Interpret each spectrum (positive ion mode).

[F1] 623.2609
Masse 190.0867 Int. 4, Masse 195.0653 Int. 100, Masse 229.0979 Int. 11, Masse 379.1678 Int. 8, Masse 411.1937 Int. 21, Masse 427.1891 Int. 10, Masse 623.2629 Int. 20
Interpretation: Likely formula C33H38N2O10 ([M+H]+, ion C33H39N2O10+). Estimated probability 0.97. It comes off at 6.1 min.
Assigned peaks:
- 623.2629 = C33H39N2O10+ (precursor)
- 427.1891 = C28H27O4+ loss of C5H12N2O6
- 411.1937 = C28H27O3+
- 379.1678 = C27H23O2+
- 229.0979 = C13H13N2O2+
- 195.0653 = C10H11O4+
- 190.0867 = C11H12NO2+

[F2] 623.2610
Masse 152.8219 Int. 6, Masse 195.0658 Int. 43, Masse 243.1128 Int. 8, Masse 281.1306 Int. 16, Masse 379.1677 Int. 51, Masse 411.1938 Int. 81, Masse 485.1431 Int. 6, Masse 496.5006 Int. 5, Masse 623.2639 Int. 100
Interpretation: Likely formula C33H38N2O10 ([M+H]+, ion C33H39N2O10+). Estimated probability 0.96. It comes off at 6.7 min.
Assigned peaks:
- 623.2639 = C33H39N2O10+ (precursor)
- 485.1431 = C25H25O10+ loss of C8H14N2
- 411.1938 = C28H27O3+
- 379.1677 = C27H23O2+
- 243.1128 = C14H15N2O2+
- 195.0658 = C10H11O4+
Chance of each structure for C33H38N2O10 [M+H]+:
- COC(=O)C1C2CC3c4[nH]c5cc(OC)c(O)cc5c4C=CN3CC2CC(OC(=O)c2cc(OC)c(OC)c(OC)c2)C1OC (in silico): 5%
- COC(=O)C1C2CC3c4[nH]c5cc(OC)cc(O)c5c4C=CN3CC2CC(OC(=O)c2cc(OC)c(OC)c(OC)c2)C1OC (in silico): 3%
- COC(=O)C1C2CC3c4[nH]c5c(O)c(OC)ccc5c4C=CN3CC2CC(OC(=O)c2cc(OC)c(OC)c(OC)c2)C1OC (in silico): 3%
- other: 89%

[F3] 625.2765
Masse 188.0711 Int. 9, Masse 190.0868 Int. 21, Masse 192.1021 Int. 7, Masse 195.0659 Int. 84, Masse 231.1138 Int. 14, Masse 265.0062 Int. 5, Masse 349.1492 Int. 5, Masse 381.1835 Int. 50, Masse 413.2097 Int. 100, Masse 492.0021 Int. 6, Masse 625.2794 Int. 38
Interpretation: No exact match. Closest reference: Deserpidine, COC(=O)C1C2CC3c4[nH]c5ccccc5c4CCN3CC2CC(OC(=O)c2cc(OC)c(OC)c(OC)c2)C1OC ([M+H]+ 579.2701), shifted by +46.0055 (+CH2O2). Formula C33H40N2O10, [M+H]+. The scaffold is a hypothesis. It comes off at 6.5 min.
Assigned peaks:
- 625.2794 = C33H41N2O10+ (precursor)
- 413.2097 = C28H29O3+
- 381.1835 = C27H25O2+
- 231.1138 = C13H15N2O2+
- 195.0659 = C10H11O4+
- 192.1021 = C11H14NO2+
- 190.0868 = C11H12NO2+

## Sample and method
Acquired on: Orbitrap ID-X
Method: Orbitrap ID-X LC-MS/MS
Run type: standard
Study: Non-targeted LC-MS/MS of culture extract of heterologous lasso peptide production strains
